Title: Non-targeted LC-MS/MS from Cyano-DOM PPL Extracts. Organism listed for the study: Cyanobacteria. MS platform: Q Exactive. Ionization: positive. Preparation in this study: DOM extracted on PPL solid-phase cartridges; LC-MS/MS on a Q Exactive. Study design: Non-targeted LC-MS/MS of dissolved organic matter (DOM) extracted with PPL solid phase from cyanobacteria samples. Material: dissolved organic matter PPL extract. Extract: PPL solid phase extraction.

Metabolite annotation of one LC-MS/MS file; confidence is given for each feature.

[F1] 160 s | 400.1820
strong (>30%): 203.0912 [C9H15O5+ loss of C6H15NO6]
medium (5-30%): 129.0546 [C6H9O3+] 111.0442 [C6H7O2+] 70.0651 85.0286 [C4H5O2+] 271.1544 [C14H23O5+ loss of CH7NO6] 101.0601 [C5H9O2+] 74.0964 221.1028 [C9H17O6+ loss of C6H13NO5] 113.0601 [C6H9O2+] 121.0648 [C8H9O+] 57.0700 [C4H9+] 147.0655 [C6H11O4+] 128.0710
weak (<5%): 165.0914 [C10H13O2+] 156.1658 73.0285 [C3H5O2+]
What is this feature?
C15H30NO11+; most likely C15H26O11 as [M+NH4]+. No structure assigned. Confidence 0.96.

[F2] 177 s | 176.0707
strong (>30%): 158.0601 [C10H8NO+ loss of H2O]
medium (5-30%): 125.0026
weak (<5%): 135.0441 [C8H7O2+ loss of C2H3N] 106.9923 176.0692 [C10H10NO2+ precursor] 158.0025
Which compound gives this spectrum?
C10H10NO2+; most likely C10H9NO2 as [M+H]+. No structure assigned. Confidence 0.94.

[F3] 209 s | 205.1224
strong (>30%): 205.1223 [C13H17O2+ precursor]
medium (5-30%): 163.1118 [C11H15O+ loss of C2H2O] 147.0803 [C10H11O+ loss of C3H6O] 159.1168 [C12H15+ loss of CH2O2] 162.1039 [C11H14O+•] 145.1012 [C11H13+ loss of C2H4O2] 187.1114 [C13H15O+ loss of H2O] 87.0442 [C4H7O2+ loss of C9H10] 119.0857 [C9H11+ loss of C4H6O2] 149.0232
weak (<5%): 131.0856 [C10H11+ loss of C3H6O2] 123.0804 [C8H11O+ loss of C5H6O] 83.0492 [C5H7O+ loss of C8H10O] 159.0436 161.0958 [C11H13O+ loss of C2H4O] 109.0648 [C7H9O+ loss of C6H8O] 135.0802 [C9H11O+ loss of C4H6O] 159.0803 [C11H11O+ loss of C2H6O]
Identity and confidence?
Ion formula C13H17O2+; adduct and structure open. Confidence 1.00.

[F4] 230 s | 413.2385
strong (>30%): 103.0393 [C4H7O3+] 89.0599 [C4H9O2+] 133.0859 [C6H13O3+] 99.0808 [C6H11O+] 143.1067 [C8H15O2+] 81.0700 [C6H9+]
medium (5-30%): 87.0442 [C4H7O2+] 130.1588 147.0653 [C6H11O4+] 73.0283 [C3H5O2+] 187.1321 [C10H19O3+] 151.0965 [C6H15O4+] 125.0961 [C8H13O+] 97.0651 [C6H9O+] 109.0652 [C7H9O+] 69.0699 [C5H9+] 123.0806 [C8H11O+] 131.1624
What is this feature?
C18H37O10+; most likely C18H36O10 as [M+H]+. No structure assigned. Confidence 0.93.

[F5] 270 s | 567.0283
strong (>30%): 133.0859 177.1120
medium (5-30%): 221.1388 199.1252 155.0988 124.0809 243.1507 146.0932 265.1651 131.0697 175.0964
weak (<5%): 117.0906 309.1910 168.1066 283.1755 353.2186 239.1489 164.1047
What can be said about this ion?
Unassigned.

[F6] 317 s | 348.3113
strong (>30%): 281.2475 [C18H33O2+ loss of CH9NO2] 263.2372 [C18H31O+ loss of CH11NO3] 95.0858 [C7H11+]
medium (5-30%): 109.1014 [C8H13+] 74.0964 123.1170 [C9H15+] 97.0651 [C6H9O+] 81.0700 [C6H9+] 99.0443 [C5H7O2+] 137.1324 [C10H17+] 245.2264 [C18H29+ loss of CH13NO4] 113.0599 [C6H9O2+] 71.0492 [C4H7O+] 121.1013 [C9H13+] 135.1168 [C10H15+] 177.1638 [C13H21+ loss of C6H21NO4] 189.1634 [C14H21+ loss of C5H21NO4] 153.1274 [C10H17O+ loss of C9H25NO3]
What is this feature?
Ion formula C19H42NO4+; adduct and structure open. Likely class: Fatty Acyls. Confidence 0.99.

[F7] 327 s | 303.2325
strong (>30%): 303.2302 [C20H31O2+ precursor] 81.0700 [C6H9+] 95.0856 [C7H11+] 107.0860 [C8H11+ loss of C12H20O2] 93.0703 [C7H9+] 189.1638 [C14H21+ loss of C6H10O2] 257.1296 165.0912 [C10H13O2+ loss of C10H18] 119.0861 [C9H11+ loss of C11H20O2] 133.1015 [C10H13+ loss of C10H18O2] 109.1013 [C8H13+ loss of C12H18O2]
medium (5-30%): 105.0702 [C8H9+ loss of C12H22O2] 121.1013 [C9H13+ loss of C11H18O2] 71.0492 [C4H7O+] 177.1273 [C12H17O+ loss of C8H14O] 145.1012 [C11H13+ loss of C9H18O2] 147.1170 [C11H15+ loss of C9H16O2] 187.1481 [C14H19+ loss of C6H12O2]
Identity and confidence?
Ion formula C20H31O2+; adduct and structure open. Confidence 1.00.

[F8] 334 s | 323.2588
strong (>30%): 81.0700 [C6H9+] 95.0858 [C7H11+] 121.1014 [C9H13+] 109.1014 [C8H13+] 85.0650 [C5H9O+] 305.2471 [C20H33O2+ loss of H2O] 71.0492 [C4H7O+] 107.0859 [C8H11+] 93.0702 [C7H9+] 123.1170 [C9H15+] 201.1637 133.1012 [C10H13+ loss of C10H22O3] 135.1169 [C10H15+ loss of C10H20O3] 189.1638 69.0700 [C5H9+] 159.1169 [C12H15+ loss of C8H20O3] 119.0857 [C9H11+]
medium (5-30%): 147.1169 [C11H15+ loss of C9H20O3]
Best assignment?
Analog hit: Androstane-3,17-diol | CC12CCC3C(CCC4CC(O)CCC43C)C1CCC2O | [M+H]+ | delta +30.0106 | +CH2O. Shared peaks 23, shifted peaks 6. Formula C20H34O3, [M+H]+. The link is tentative.
